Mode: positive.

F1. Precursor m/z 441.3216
57.070 206 C4H9+
67.055 39
69.070 41 C5H9+
71.086 247 C5H11+
81.070 115 C6H9+
83.049 49 C5H7O+
83.086 48 C6H11+
87.044 32
95.086 116 C7H11+
97.101 38
107.086 54 C8H11+
109.065 835 C7H9O+
109.101 72 C8H13+
110.068 37
111.044 159 C6H7O2+
111.117 31
123.117 62 C9H15+
135.117 42 C10H15+
137.133 44 C10H17+
139.039 927 C7H7O3+
140.043 53
141.055 100 C7H9O3+
153.055 82 C8H9O3+
157.050 105 C7H9O4+
165.091 54 C10H13O2+
181.050 999 C9H9O4+
182.053 98
199.060 133 C9H11O5+
255.123 104 C13H19O5+
386.856 32
413.847 39
-> Composition C25H45O6+; not identified further. This ion alone may not settle the call. Confidence 0.91. Observed at 7.1 min.

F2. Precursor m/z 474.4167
57.034 106 C3H5O+
57.070 460 C4H9+
67.055 170 C5H7+
69.070 154 C5H9+
71.086 426 C5H11+
81.070 242 C6H9+
85.101 314 C6H13+
89.060 81
91.890 72
95.086 401 C7H11+
109.101 284 C8H13+
123.117 96 C9H15+
131.009 70
148.869 70
155.143 82 C10H19O+
164.056 73 C5H10NO5+
187.875 74
201.186 86 C12H25O2+
229.180 999 C13H25O3+
230.184 95
257.211 900 C15H29O3+
258.214 137
278.884 74
279.862 80
285.243 774 C17H33O3+
286.246 88
394.018 94
433.498 76
439.380 439 C27H51O4+
440.383 132
458.136 74
-> Fragments are those of a diacylglycerol. Mass fits DG 24:0, C27H52O5, as [M+NH4]+. Observed at 7.7 min.

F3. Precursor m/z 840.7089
55.055 129 C4H7+
57.070 511 C4H9+
67.055 718 C5H7+
69.070 313 C5H9+
71.086 430 C5H11+
79.054 360 C6H7+
81.070 837 C6H9+
83.086 182 C6H11+
85.076 235
85.101 255 C6H13+
87.092 115
91.054 260 C7H7+
93.070 473 C7H9+
95.086 999 C7H11+
97.101 105 C7H13+
105.070 269 C8H9+
107.086 346 C8H11+
109.101 538 C8H13+
117.070 178 C9H9+
119.086 296 C9H11+
121.101 338 C9H13+
123.117 194 C9H15+
131.086 148 C10H11+
133.101 200 C10H13+
135.117 272 C10H15+
137.133 121 C10H17+
145.101 156 C11H13+
147.117 129 C11H15+
149.133 125 C11H17+
159.117 116 C12H15+
161.133 153 C12H17+
163.148 157 C12H19+
173.133 104 C13H17+
229.181 136 C13H25O3+
491.409 113 C31H55O4+
493.424 89
-> Composition C53H94NO6+; not identified further. Class: Glycerolipids. Confidence 0.98. Observed at 7.4 min.

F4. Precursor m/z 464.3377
57.070 498 C4H9+
69.070 91 C5H9+
71.086 472 C5H11+
81.070 127 C6H9+
83.086 50 C6H11+
89.060 60
95.086 89 C7H11+
97.101 48 C7H13+
107.086 61 C8H11+
109.101 128 C8H13+
121.101 165 C9H13+
123.117 64 C9H15+
125.096 46 C8H13O+
131.086 72 C10H11+
133.102 77 C10H13+
135.117 51 C10H15+
149.096 709 C10H13O+
150.100 111
163.112 209 C11H15O+
188.108 46 C12H14NO+
190.123 485 C12H16NO+
191.107 808 C12H15O2+
192.110 137
208.133 104 C12H18NO2+
209.117 78 C12H17O3+
232.133 533 C14H18NO2+
233.137 74
247.170 54 C16H23O2+
250.144 999 C14H20NO3+
251.148 121
278.139 296 C15H20NO4+
279.143 72
306.207 302 C18H28NO3+
307.209 70
410.311 45
464.339 487 C27H46NO5+ precursor
-> Ion formula probably C27H46NO5+. Confidence 0.81. Observed at 6.8 min.

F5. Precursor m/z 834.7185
55.055 214 C4H7+
57.070 567 C4H9+
59.050 96 C3H7O+
67.055 675 C5H7+
69.070 423 C5H9+
71.086 416 C5H11+
79.054 181 C6H7+
81.070 831 C6H9+
83.086 318 C6H11+
85.101 307 C6H13+
86.097 999
89.060 133
91.054 148 C7H7+
93.070 403 C7H9+
95.086 936 C7H11+
97.101 250 C7H13+
105.070 93 C8H9+
107.086 239 C8H11+
109.101 460 C8H13+
117.070 88 C9H9+
119.086 87 C9H11+
120.967 92
121.101 306 C9H13+
123.117 224 C9H15+
131.086 107 C10H11+
133.102 195 C10H13+
135.117 238 C10H15+
146.982 928
147.117 136 C11H15+
149.133 93 C11H17+
159.117 86 C12H15+
161.133 101 C12H17+
184.074 297 C9H12O4+•
207.998 140
261.222 126 C18H29O+
521.456 88 C33H61O4+
-> Composition C51H96NO7+; not identified further. Class: Glycerolipids. Confidence 0.96. Observed at 8.1 min.

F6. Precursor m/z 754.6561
55.055 110 C4H7+
57.070 537 C4H9+
67.055 305 C5H7+
69.070 271 C5H9+
71.086 511 C5H11+
81.070 650 C6H9+
83.086 380 C6H11+
85.101 294 C6H13+
93.070 72 C7H9+
95.086 999 C7H11+
96.089 64
97.101 289 C7H13+
109.101 470 C8H13+
111.117 110 C8H15+
121.101 132 C9H13+
123.117 194 C9H15+
135.117 139 C10H15+
137.133 145 C10H17+
155.143 98 C10H19O+
163.148 72 C12H19+
183.175 67 C12H23O+
184.074 457 C9H12O4+•
257.211 92 C15H29O3+
271.227 66 C16H31O3+
316.155 72
362.160 128
380.170 101
439.379 295 C27H51O4+
440.382 71
467.410 321 C29H55O4+
468.413 83
481.390 78 C29H53O5+
493.425 93 C31H57O4+
495.442 73 C31H59O4+
509.421 66 C31H57O5+
521.457 75 C33H61O4+
-> The ion is best explained as C45H88NO7+. Observed at 7.1 min.

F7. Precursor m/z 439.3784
50.896 36
52.965 45
55.055 62 C4H7+
57.070 940 C4H9+
64.069 43
67.055 277 C5H7+
69.070 145 C5H9+
69.086 39
71.086 749 C5H11+
74.928 45
81.070 659 C6H9+
83.086 170 C6H11+
85.101 495 C6H13+
89.060 346
95.086 999 C7H11+
96.089 58
97.101 87 C7H13+
98.071 72
109.101 418 C8H13+
110.105 69
111.117 87 C8H15+
123.117 102 C9H15+
133.086 250
134.158 40
136.121 43
137.133 64 C10H17+
155.143 182 C10H19O+
156.978 48
183.174 132 C12H23O+
211.206 63 C14H27O+
239.149 195
439.379 406 C27H51O4+ precursor
-> Composition C27H51O4+; not identified further. Class: Glycerolipids. Possibly formed in the source. Confidence 0.98. May be an in-source fragment of F2. Observed at 7.7 min.

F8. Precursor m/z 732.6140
55.055 100 C4H7+
57.070 786 C4H9+
67.055 454 C5H7+
69.070 172 C5H9+
71.086 553 C5H11+
79.055 200 C6H7+
81.070 815 C6H9+
83.086 268 C6H11+
85.101 353 C6H13+
91.054 279 C7H7+
93.070 225 C7H9+
95.086 963 C7H11+
97.101 140 C7H13+
105.070 218 C8H9+
107.086 184 C8H11+
109.101 445 C8H13+
117.070 99 C9H9+
119.086 232 C9H11+
121.101 207 C9H13+
123.117 118 C9H15+
131.086 155 C10H11+
133.102 293 C10H13+
137.133 162 C10H17+
147.117 111 C11H15+
155.143 297 C10H19O+
171.117 94 C13H15+
183.174 121 C12H23O+
203.180 199 C15H23+
229.180 255 C13H25O3+
257.211 212 C15H29O3+
269.227 191 C20H29+
287.237 152 C20H31O+
411.348 999 C25H47O4+
412.350 180
437.362 122 C27H49O4+
439.378 128 C27H51O4+
-> Ion C45H82NO6+, likely [M+NH4]+ of C45H78O6; structure open. Class: Glycerolipids. Confidence 0.98. Observed at 7.7 min.

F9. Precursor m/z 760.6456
55.055 138 C4H7+
57.070 879 C4H9+
67.055 623 C5H7+
69.070 233 C5H9+
71.086 489 C5H11+
79.054 240 C6H7+
81.070 835 C6H9+
83.086 236 C6H11+
85.101 241 C6H13+
91.054 288 C7H7+
93.070 298 C7H9+
95.086 999 C7H11+
97.101 134 C7H13+
105.070 186 C8H9+
107.086 235 C8H11+
109.101 444 C8H13+
117.070 123 C9H9+
119.086 235 C9H11+
121.101 206 C9H13+
123.117 150 C9H15+
127.112 108 C8H15O+
131.086 129 C10H11+
133.101 184 C10H13+
135.117 165 C10H15+
137.133 110 C10H17+
145.102 116 C11H13+
147.117 114 C11H15+
155.143 127 C10H19O+
161.133 109 C12H17+
184.073 169 C9H12O4+•
203.180 161 C15H23+
257.212 143 C15H29O3+
269.226 106 C20H29+
439.379 471 C27H51O4+
440.382 151
463.379 133 C29H51O4+
-> Ion formula probably C47H86NO6+. Observed at 7.5 min.

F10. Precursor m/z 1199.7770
107.049 64 C7H7O+ hydroxybenzyl
163.112 81 C11H15O+
164.115 56
203.143 72 C14H19O+
219.175 999 C15H23O+
220.178 380
221.181 107
-> [M+Na]+ of C73H108O12: Antioxidant 1010, CC(C)(C)c1cc(CCC(=O)OCC(COC(=O)CCc2cc(C(C)(C)C)c(O)c(C(C)(C)C)c2)(COC(=O)CCc2cc(C(C)(C)C)c(O)c(C(C)(C)C)c2)COC(=O)CCc2cc(C(C)(C)C)c(O)c(C(C)(C)C)c2)cc(C(C)(C)C)c1O. Confidence 0.91. Observed at 6.8 min.
Possible structures for C73H108O12 [M+Na]+ (probability): Antioxidant 1010, CC(C)(C)c1cc(CCC(=O)OCC(COC(=O)CCc2cc(C(C)(C)C)c(O)c(C(C)(C)C)c2)(COC(=O)CCc2cc(C(C)(C)C)c(O)c(C(C)(C)C)c2)COC(=O)CCc2cc(C(C)(C)C)c(O)c(C(C)(C)C)c2)cc(C(C)(C)C)c1O (91%); none of these (9%)

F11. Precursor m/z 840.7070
55.055 120 C4H7+
57.070 383 C4H9+
67.055 559 C5H7+
69.070 192 C5H9+
71.086 255 C5H11+
79.054 258 C6H7+
81.070 900 C6H9+
83.086 318 C6H11+
85.076 135
85.101 199 C6H13+
86.105 81
91.054 225 C7H7+
93.070 296 C7H9+
95.086 999 C7H11+
96.089 86
97.101 158 C7H13+
105.070 84 C8H9+
107.086 191 C8H11+
109.101 336 C8H13+
117.070 83 C9H9+
119.086 201 C9H11+
121.101 198 C9H13+
123.117 120 C9H15+
131.086 121 C10H11+
133.102 123 C10H13+
135.117 194 C10H15+
147.117 94 C11H15+
149.133 101 C11H17+
161.133 108 C12H17+
189.163 86 C14H21+
203.180 130 C15H23+
257.212 109 C15H29O3+
287.238 160 C20H31O+
534.563 85 C36H72NO+
659.137 98
693.739 83
-> Ion C53H94NO6+, likely [M+NH4]+ of C53H90O6; structure open. Class: Glycerolipids. Confidence 0.90. Observed at 7.8 min.

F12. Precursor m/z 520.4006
55.970 33
57.070 425 C4H9+
61.934 33
67.055 40 C5H7+
69.070 45 C5H9+
71.086 421 C5H11+
81.070 66 C6H9+
83.086 64 C6H11+
85.101 49 C6H13+
95.086 109 C7H11+
95.906 38
109.101 37
121.101 103 C9H13+
149.096 282 C10H13O+
163.111 65 C11H15O+
173.097 55 C12H13O+
190.123 115 C12H16NO+
191.107 369 C12H15O2+
200.949 40
208.133 71 C12H18NO2+
209.117 50 C12H17O3+
232.134 212 C14H18NO2+
250.144 999 C14H20NO3+
251.147 189
273.773 46
278.139 306 C15H20NO4+
279.092 44
296.150 145 C15H22NO5+
297.153 57
317.129 52
408.276 71 C23H38NO5+
503.551 42
514.759 48
520.400 159 C31H54NO5+ precursor
-> Ion formula probably C31H54NO5+. Confidence 0.53. Observed at 7.5 min.

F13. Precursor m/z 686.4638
83.049 111 C5H7O+
107.049 254 C7H7O+
149.060 208 C9H9O2+
163.112 115 C11H15O+
173.081 35
205.123 67 C13H17O2+
219.175 248 C15H23O+
220.178 43
279.123 999 C15H19O5+
280.127 170
335.186 119 C19H27O5+
445.186 208 C24H29O8+
446.190 57
-> Ion C40H64NO8+, likely [M+NH4]+ of C40H60O8; structure open. Class: Benzene and substituted derivatives. Confidence 0.94. Observed at 6.8 min.
Possible structures for C40H60O8 [M+NH4]+ (probability): CC(C)(C)c1cc(CCC(=O)OCC2(COC(=O)CCc3cc(C(C)(C)C)c(O)c(C(C)(C)C)c3)COCOC2)cc(C(C)(C)C)c1O (in silico) (19%); CC(COC=O)(COC(=O)CCc1cc(C(C)(C)C)c(O)c(C(C)(C)C)c1)COC(=O)CCc1cc(C(C)(C)C)c(O)c(C(C)(C)C)c1 (5%); none of these (76%)

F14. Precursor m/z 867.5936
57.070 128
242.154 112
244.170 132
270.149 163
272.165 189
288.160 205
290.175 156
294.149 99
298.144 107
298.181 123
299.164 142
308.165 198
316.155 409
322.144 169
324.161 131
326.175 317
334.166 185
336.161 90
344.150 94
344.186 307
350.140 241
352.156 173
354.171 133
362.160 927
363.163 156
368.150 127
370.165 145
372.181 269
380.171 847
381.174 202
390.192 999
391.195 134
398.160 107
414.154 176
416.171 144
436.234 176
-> No confident match or formula. Observed at 7.4 min.

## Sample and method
Source: Mus musculus
MS platform: Q Exactive
Sample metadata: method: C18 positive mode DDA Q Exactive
Title: Maternal Infant Mouse Antibiotics
Accession: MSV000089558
